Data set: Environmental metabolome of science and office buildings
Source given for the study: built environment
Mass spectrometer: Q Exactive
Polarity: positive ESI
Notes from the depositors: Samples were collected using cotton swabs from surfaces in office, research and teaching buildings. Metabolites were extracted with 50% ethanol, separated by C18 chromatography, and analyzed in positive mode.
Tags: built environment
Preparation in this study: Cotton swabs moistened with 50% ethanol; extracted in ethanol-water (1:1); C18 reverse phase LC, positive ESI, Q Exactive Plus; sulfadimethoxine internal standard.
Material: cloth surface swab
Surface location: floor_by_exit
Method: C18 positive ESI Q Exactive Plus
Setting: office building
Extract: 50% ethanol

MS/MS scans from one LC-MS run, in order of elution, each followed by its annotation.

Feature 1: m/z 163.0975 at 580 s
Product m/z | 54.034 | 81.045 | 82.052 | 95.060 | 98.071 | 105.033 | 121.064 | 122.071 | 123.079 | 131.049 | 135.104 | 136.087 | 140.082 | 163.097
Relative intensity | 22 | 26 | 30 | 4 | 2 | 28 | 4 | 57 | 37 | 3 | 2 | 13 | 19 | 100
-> The ion is C8H11N4+.
Peak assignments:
  54.034 C3H4N+
  81.045 C4H5N2+
  95.060 C5H7N2+
  98.071 C4H8N3+
  122.071 C6H8N3+
  123.079 C6H9N3+•
  136.087 C7H10N3+
  163.097 C8H11N4+ precursor

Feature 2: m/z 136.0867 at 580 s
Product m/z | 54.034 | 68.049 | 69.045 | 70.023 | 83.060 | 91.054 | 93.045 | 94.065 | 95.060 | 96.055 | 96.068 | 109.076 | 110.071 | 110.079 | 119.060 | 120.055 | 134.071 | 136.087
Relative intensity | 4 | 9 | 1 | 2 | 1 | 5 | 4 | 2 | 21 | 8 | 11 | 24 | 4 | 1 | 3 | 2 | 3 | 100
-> The ion is C7H10N3+.
Peak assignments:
  54.034 C3H4N+
  68.049 C4H6N+
  69.045 C3H5N2+
  83.060 C4H7N2+
  93.045 C5H5N2+
  94.065 C6H8N+
  95.060 C5H7N2+
  96.055 C4H6N3+
  109.076 C6H9N2+
  110.071 C5H8N3+
  119.060 C7H7N2+
  120.055 C6H6N3+
  136.087 C7H10N3+ precursor

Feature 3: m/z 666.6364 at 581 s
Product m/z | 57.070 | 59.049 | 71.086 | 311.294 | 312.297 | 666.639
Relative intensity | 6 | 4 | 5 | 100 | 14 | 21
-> The ion is C42H84NO4+.
Candidates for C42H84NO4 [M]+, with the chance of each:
  dimethylbis[2-(octadecanoyloxy)ethyl]azanium, CCCCCCCCCCCCCCCCCC(=O)OCC[N+](C)(C)CCOC(=O)CCCCCCCCCCCCCCCCC: 0.52
  something else: 0.48
Peak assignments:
  57.070 C4H9+
  59.049 C3H7O+
  71.086 C5H11+
  311.294 C20H39O2+
  666.639 C42H84NO4+ precursor

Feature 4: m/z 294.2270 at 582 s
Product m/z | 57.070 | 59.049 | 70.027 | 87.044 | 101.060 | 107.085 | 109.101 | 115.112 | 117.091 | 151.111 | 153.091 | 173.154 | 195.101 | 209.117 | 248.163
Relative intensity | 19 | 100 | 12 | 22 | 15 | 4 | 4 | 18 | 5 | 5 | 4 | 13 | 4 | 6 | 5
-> Likely formula C14H28O5 ([M+NH4]+, ion C14H32NO5+).
Peak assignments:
  57.070 C4H9+
  59.049 C3H7O+
  87.044 C4H7O2+
  101.060 C5H9O2+
  107.085 C8H11+
  109.101 C8H13+
  115.112 C7H15O+
  117.091 C6H13O2+
  151.111 C10H15O+
  153.091 C9H13O2+
  173.154 C10H21O2+

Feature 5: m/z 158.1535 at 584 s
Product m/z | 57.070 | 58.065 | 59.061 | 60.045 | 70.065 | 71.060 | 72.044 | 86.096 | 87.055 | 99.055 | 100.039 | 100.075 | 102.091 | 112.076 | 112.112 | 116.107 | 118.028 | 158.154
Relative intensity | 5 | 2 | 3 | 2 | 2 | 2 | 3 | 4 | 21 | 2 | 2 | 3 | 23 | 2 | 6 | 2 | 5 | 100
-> Likely formula C9H19NO ([M+H]+, ion C9H20NO+).
Peak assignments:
  57.070 C4H9+
  58.065 C3H8N+
  60.045 C2H6NO+
  70.065 C4H8N+
  72.044 C3H6NO+
  86.096 C5H12N+
  100.075 C5H10NO+
  102.091 C5H12NO+
  112.112 C7H14N+
  116.107 C6H14NO+
  158.154 C9H20NO+ precursor

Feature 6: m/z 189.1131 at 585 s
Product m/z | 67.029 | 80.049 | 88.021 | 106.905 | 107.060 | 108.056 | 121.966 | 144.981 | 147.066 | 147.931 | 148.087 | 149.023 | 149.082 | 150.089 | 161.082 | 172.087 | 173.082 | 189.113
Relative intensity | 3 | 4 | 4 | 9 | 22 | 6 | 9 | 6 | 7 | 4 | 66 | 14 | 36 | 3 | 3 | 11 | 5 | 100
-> The ion is C10H13N4+.
Peak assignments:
  67.029 C3H3N2+
  80.049 C5H6N+
  107.060 C6H7N2+
  108.056 C5H6N3+
  147.066 C7H7N4+
  148.087 C8H10N3+
  149.082 C7H9N4+
  161.082 C8H9N4+
  172.087 C10H10N3+
  173.082 C9H9N4+
  189.113 C10H13N4+ precursor

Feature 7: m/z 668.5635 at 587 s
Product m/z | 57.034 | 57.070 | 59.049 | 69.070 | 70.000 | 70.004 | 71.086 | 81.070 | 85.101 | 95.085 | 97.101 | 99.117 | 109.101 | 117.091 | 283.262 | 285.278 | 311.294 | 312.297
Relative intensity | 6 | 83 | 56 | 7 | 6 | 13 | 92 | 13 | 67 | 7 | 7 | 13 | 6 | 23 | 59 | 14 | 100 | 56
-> Likely formula C36H74O9 ([M+NH4]+, ion C36H78NO9+).
Candidates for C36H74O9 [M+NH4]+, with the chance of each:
  CCCCCCCCCCCCOCC(C)OCC(C)OCC(C)OCC(C)OCC(C)OCC(C)OCC(C)OCC(C)O (in silico): 0.13
  CCCCCCCCCCCCOC(C)COC(C)COC(C)COC(C)COC(C)COC(C)COC(C)COC(C)CO: 0.13
  CCCCCCCCCCCCCCOCC(C)OCC(C)OCC(C)OCC(C)OCC(C)OCC(C)OCCOCCO: 0.04
  something else: 0.70
Peak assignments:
  57.034 C3H5O+
  57.070 C4H9+
  59.049 C3H7O+
  69.070 C5H9+
  71.086 C5H11+
  81.070 C6H9+
  85.101 C6H13+
  95.085 C7H11+
  97.101 C7H13+
  99.117 C7H15+
  109.101 C8H13+
  117.091 C6H13O2+
  283.262 C18H35O2+
  285.278 C18H37O2+
  311.294 C20H39O2+

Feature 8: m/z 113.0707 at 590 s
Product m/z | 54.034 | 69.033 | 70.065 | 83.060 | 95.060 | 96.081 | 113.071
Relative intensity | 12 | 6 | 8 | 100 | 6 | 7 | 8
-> The ion is C5H9N2O+.
Peak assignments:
  54.034 C3H4N+
  69.033 C4H5O+
  70.065 C4H8N+
  83.060 C4H7N2+
  95.060 C5H7N2+
  113.071 C5H9N2O+ precursor

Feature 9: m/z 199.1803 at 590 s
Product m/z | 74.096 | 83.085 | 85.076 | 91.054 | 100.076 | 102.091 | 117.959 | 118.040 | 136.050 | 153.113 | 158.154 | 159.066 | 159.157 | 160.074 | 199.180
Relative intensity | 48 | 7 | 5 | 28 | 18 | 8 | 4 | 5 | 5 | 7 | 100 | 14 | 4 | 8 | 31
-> The ion is C11H23N2O+.
Peak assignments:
  74.096 C4H12N+
  83.085 C6H11+
  85.076 C4H9N2+
  91.054 C7H7+
  100.076 C5H10NO+
  102.091 C5H12NO+
  158.154 C9H20NO+
  199.180 C11H23N2O+ precursor

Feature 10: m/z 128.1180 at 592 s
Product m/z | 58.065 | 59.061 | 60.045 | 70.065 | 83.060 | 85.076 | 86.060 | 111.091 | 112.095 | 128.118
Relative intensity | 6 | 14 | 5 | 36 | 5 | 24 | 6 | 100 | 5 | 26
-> The ion is C6H14N3+.
Candidates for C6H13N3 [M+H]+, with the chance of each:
  2-(2-methyl-4,5-dihydroimidazol-1-yl)ethanamine, CC1=NCCN1CCN: 0.10
  something else: 0.90
Peak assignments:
  58.065 C3H8N+
  59.061 C2H7N2+
  70.065 C4H8N+
  83.060 C4H7N2+
  85.076 C4H9N2+
  111.091 C6H11N2+
  128.118 C6H14N3+ precursor

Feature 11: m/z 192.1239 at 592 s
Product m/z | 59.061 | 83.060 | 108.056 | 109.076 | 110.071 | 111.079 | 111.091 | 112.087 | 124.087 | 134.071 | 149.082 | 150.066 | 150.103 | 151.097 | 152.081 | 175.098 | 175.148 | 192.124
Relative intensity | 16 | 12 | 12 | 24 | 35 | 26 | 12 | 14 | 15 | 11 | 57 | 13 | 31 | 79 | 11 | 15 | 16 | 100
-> The ion is C9H14N5+.
Peak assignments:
  59.061 C2H7N2+
  83.060 C4H7N2+
  108.056 C5H6N3+
  109.076 C6H9N2+
  110.071 C5H8N3+
  111.091 C6H11N2+
  112.087 C5H10N3+
  124.087 C6H10N3+
  134.071 C7H8N3+
  149.082 C7H9N4+
  150.103 C8H12N3+
  151.097 C7H11N4+
  175.098 C9H11N4+
  192.124 C9H14N5+ precursor

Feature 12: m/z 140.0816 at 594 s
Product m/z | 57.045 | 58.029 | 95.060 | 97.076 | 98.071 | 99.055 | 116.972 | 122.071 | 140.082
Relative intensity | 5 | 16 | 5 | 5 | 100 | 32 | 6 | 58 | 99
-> The ion is C6H10N3O+.
Peak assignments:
  57.045 C2H5N2+
  58.029 C2H4NO+
  95.060 C5H7N2+
  97.076 C5H9N2+
  98.071 C4H8N3+
  99.055 C4H7N2O+
  122.071 C6H8N3+
  140.082 C6H10N3O+ precursor

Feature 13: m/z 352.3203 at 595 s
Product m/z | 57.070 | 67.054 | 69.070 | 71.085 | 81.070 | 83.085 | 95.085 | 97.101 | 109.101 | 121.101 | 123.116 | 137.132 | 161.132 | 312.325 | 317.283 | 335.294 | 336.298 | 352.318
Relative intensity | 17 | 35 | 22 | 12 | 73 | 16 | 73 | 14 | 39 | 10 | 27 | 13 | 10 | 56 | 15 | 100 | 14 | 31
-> The ion is C22H42NO2+.
Peak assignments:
  57.070 C4H9+
  67.054 C5H7+
  69.070 C5H9+
  71.085 C5H11+
  81.070 C6H9+
  83.085 C6H11+
  95.085 C7H11+
  97.101 C7H13+
  109.101 C8H13+
  121.101 C9H13+
  123.116 C9H15+
  137.132 C10H17+
  161.132 C12H17+
  317.283 C22H37O+
  335.294 C22H39O2+
  352.318 C22H42NO2+ precursor

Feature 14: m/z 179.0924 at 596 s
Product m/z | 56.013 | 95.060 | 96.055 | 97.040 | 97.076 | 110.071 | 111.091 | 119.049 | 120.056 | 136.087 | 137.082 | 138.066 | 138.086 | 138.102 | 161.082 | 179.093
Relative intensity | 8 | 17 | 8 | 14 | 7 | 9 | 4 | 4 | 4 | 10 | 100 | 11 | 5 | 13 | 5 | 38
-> The ion is C8H11N4O+.
Peak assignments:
  56.013 C2H2NO+
  95.060 C5H7N2+
  96.055 C4H6N3+
  97.040 C4H5N2O+
  97.076 C5H9N2+
  110.071 C5H8N3+
  111.091 C6H11N2+
  120.056 C6H6N3+
  136.087 C7H10N3+
  137.082 C6H9N4+
  138.066 C6H8N3O+
  161.082 C8H9N4+
  179.093 C8H11N4O+ precursor

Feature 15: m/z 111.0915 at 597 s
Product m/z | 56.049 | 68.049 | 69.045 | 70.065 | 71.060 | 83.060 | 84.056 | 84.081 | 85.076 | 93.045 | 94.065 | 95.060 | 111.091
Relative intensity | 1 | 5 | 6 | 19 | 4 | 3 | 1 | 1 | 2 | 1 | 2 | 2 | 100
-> The ion is C6H11N2+.
Peak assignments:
  56.049 C3H6N+
  68.049 C4H6N+
  69.045 C3H5N2+
  70.065 C4H8N+
  71.060 C3H7N2+
  83.060 C4H7N2+
  84.081 C5H10N+
  85.076 C4H9N2+
  94.065 C6H8N+
  95.060 C5H7N2+
  111.091 C6H11N2+ precursor

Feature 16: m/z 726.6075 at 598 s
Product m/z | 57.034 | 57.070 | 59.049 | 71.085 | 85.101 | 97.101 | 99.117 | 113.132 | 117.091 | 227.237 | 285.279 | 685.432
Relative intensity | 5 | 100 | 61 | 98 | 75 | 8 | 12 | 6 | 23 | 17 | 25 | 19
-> Likely formula C39H80O10 ([M+NH4]+, ion C39H84NO10+).
Candidates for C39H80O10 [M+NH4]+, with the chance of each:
  CCCCCCCCCCCCOCC(C)OCC(C)OCC(C)OCC(C)OCC(C)OCC(C)OCC(C)OCC(C)OCC(C)O (in silico): 0.13
  CCCCCCCCCCCCOC(C)COC(C)COC(C)COC(C)COC(C)COC(C)COC(C)COC(C)COC(C)CO: 0.10
  something else: 0.77
Peak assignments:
  57.034 C3H5O+
  57.070 C4H9+
  59.049 C3H7O+
  71.085 C5H11+
  85.101 C6H13+
  97.101 C7H13+
  99.117 C7H15+
  113.132 C8H17+
  117.091 C6H13O2+
  227.237 C15H31O+
  285.279 C18H37O2+

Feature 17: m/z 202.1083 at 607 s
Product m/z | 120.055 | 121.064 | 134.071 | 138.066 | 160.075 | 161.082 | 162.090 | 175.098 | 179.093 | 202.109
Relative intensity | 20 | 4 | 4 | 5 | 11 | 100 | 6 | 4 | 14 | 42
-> The ion is C10H12N5+.
Peak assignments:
  120.055 C6H6N3+
  134.071 C7H8N3+
  160.075 C8H8N4+•
  161.082 C8H9N4+
  175.098 C9H11N4+
  202.109 C10H12N5+ precursor

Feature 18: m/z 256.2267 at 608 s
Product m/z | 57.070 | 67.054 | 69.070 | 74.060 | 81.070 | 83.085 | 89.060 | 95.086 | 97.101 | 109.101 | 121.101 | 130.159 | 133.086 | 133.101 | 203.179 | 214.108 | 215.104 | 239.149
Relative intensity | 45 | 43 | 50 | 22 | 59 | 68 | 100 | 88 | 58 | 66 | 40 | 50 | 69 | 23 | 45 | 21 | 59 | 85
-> The ion is C15H30NO2+.
Peak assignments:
  57.070 C4H9+
  67.054 C5H7+
  69.070 C5H9+
  81.070 C6H9+
  83.085 C6H11+
  95.086 C7H11+
  97.101 C7H13+
  109.101 C8H13+
  121.101 C9H13+
  133.101 C10H13+
  203.179 C15H23+

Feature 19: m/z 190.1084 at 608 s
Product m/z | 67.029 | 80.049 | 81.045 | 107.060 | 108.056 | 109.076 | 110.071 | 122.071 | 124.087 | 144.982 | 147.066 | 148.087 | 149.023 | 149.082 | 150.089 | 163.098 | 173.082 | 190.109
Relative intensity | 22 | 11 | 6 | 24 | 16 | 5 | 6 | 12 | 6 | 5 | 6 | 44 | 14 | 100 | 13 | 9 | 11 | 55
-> The ion is C9H12N5+.
Peak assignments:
  67.029 C3H3N2+
  80.049 C5H6N+
  81.045 C4H5N2+
  107.060 C6H7N2+
  108.056 C5H6N3+
  109.076 C6H9N2+
  110.071 C5H8N3+
  122.071 C6H8N3+
  124.087 C6H10N3+
  147.066 C7H7N4+
  148.087 C8H10N3+
  149.082 C7H9N4+
  150.089 C7H10N4+•
  163.098 C8H11N4+
  173.082 C9H9N4+
  190.109 C9H12N5+ precursor

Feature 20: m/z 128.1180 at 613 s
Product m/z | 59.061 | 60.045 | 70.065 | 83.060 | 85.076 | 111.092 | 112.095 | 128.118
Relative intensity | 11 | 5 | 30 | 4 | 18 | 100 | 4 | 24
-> The ion is C6H14N3+.
Candidates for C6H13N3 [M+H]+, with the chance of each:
  2-(2-methyl-4,5-dihydroimidazol-1-yl)ethanamine, CC1=NCCN1CCN: 0.10
  something else: 0.90
Peak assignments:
  59.061 C2H7N2+
  70.065 C4H8N+
  83.060 C4H7N2+
  85.076 C4H9N2+
  111.092 C6H11N2+
  128.118 C6H14N3+ precursor

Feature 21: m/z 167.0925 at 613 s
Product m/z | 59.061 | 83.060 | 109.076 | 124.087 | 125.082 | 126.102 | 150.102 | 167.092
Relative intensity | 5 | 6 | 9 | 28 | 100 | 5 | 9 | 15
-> Likely formula C7H10N4O ([M+H]+, ion C7H11N4O+).
Candidates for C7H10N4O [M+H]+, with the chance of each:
  CC(=O)Nc1nc(C)nc(C)n1 (in silico): 0.06
  CC(=O)Nc1nnc(C)c(C)n1 (in silico): 0.05
  N-[6-(methylamino)pyrimidin-4-yl]acetamide, CNc1cc(NC(C)=O)ncn1: 0.04
  something else: 0.85
Peak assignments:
  59.061 C2H7N2+
  83.060 C4H7N2+
  109.076 C6H9N2+
  124.087 C6H10N3+
  125.082 C5H9N4+
  167.092 C7H11N4O+ precursor

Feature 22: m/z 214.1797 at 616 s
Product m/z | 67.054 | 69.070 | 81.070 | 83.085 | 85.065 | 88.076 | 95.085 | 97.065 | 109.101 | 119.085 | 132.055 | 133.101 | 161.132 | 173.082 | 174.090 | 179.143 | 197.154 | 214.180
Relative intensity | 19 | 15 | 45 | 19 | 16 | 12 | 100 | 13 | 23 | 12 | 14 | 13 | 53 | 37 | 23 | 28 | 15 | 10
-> The ion is C12H24NO2+.
Peak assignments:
  67.054 C5H7+
  69.070 C5H9+
  81.070 C6H9+
  83.085 C6H11+
  85.065 C5H9O+
  95.085 C7H11+
  97.065 C6H9O+
  109.101 C8H13+
  119.085 C9H11+
  133.101 C10H13+
  161.132 C12H17+
  179.143 C12H19O+
  197.154 C12H21O2+
  214.180 C12H24NO2+ precursor

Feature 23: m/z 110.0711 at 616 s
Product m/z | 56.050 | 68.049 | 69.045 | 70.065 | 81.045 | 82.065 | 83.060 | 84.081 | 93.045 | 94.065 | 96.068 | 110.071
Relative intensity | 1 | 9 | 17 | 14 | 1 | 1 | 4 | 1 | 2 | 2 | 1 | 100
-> The ion is C5H8N3+. Possibly formed in the source.
Peak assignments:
  56.050 C3H6N+
  68.049 C4H6N+
  69.045 C3H5N2+
  70.065 C4H8N+
  81.045 C4H5N2+
  83.060 C4H7N2+
  93.045 C5H5N2+
  110.071 C5H8N3+ precursor

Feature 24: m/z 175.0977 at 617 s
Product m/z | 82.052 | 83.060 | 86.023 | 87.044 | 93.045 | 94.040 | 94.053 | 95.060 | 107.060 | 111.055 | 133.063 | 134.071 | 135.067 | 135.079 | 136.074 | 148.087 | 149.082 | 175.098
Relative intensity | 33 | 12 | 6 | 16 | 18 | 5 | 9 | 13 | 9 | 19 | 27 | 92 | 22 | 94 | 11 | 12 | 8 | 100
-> The ion is C9H11N4+.
Peak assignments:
  83.060 C4H7N2+
  93.045 C5H5N2+
  94.040 C4H4N3+
  95.060 C5H7N2+
  107.060 C6H7N2+
  133.063 C7H7N3+•
  134.071 C7H8N3+
  135.067 C6H7N4+
  135.079 C7H9N3+•
  148.087 C8H10N3+
  149.082 C7H9N4+
  175.098 C9H11N4+ precursor

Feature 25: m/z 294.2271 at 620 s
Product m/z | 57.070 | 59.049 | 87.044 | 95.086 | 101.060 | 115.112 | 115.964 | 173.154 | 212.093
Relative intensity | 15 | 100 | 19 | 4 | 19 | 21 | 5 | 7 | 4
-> Likely formula C14H28O5 ([M+NH4]+, ion C14H32NO5+).
Peak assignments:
  57.070 C4H9+
  59.049 C3H7O+
  87.044 C4H7O2+
  95.086 C7H11+
  101.060 C5H9O2+
  115.112 C7H15O+

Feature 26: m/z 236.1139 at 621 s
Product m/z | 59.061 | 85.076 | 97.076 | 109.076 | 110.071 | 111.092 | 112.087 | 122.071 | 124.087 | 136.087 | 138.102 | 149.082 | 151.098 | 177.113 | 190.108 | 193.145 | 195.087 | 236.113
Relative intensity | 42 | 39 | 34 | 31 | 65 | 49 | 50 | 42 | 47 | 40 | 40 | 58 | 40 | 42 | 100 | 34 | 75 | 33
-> Precursor ion composition C10H14N5O2+; no structure assigned.
Peak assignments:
  59.061 C2H7N2+
  85.076 C4H9N2+
  97.076 C5H9N2+
  109.076 C6H9N2+
  110.071 C5H8N3+
  111.092 C6H11N2+
  112.087 C5H10N3+
  122.071 C6H8N3+
  124.087 C6H10N3+
  136.087 C7H10N3+
  138.102 C7H12N3+
  149.082 C7H9N4+
  151.098 C7H11N4+
  190.108 C9H12N5+
  195.087 C8H11N4O2+
  236.113 C10H14N5O2+ precursor

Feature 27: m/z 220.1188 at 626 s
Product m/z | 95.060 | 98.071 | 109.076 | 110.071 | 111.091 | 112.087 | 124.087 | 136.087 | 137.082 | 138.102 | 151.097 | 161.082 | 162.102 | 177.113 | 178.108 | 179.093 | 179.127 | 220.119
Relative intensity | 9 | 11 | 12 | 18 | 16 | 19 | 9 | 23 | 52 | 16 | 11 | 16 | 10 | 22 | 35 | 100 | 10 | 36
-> Best ion formula, uncertain: C10H14N5O+.
Peak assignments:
  95.060 C5H7N2+
  98.071 C4H8N3+
  109.076 C6H9N2+
  110.071 C5H8N3+
  111.091 C6H11N2+
  112.087 C5H10N3+
  124.087 C6H10N3+
  136.087 C7H10N3+
  137.082 C6H9N4+
  138.102 C7H12N3+
  151.097 C7H11N4+
  161.082 C8H9N4+
  162.102 C9H12N3+
  178.108 C8H12N5+
  179.093 C8H11N4O+
  220.119 C10H14N5O+ precursor

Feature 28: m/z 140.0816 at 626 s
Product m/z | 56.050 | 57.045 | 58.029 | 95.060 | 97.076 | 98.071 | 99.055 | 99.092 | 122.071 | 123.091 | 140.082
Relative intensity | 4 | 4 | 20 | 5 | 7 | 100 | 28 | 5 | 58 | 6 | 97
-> Likely formula C6H9N3O ([M+H]+, ion C6H10N3O+).
Peak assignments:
  56.050 C3H6N+
  57.045 C2H5N2+
  58.029 C2H4NO+
  95.060 C5H7N2+
  97.076 C5H9N2+
  98.071 C4H8N3+
  99.055 C4H7N2O+
  122.071 C6H8N3+
  140.082 C6H10N3O+ precursor

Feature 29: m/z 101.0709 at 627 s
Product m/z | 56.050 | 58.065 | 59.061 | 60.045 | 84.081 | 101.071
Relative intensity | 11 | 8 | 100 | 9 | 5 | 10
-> Likely formula C4H8N2O ([M+H]+, ion C4H9N2O+).
Peak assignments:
  56.050 C3H6N+
  58.065 C3H8N+
  59.061 C2H7N2+
  60.045 C2H6NO+
  101.071 C4H9N2O+ precursor
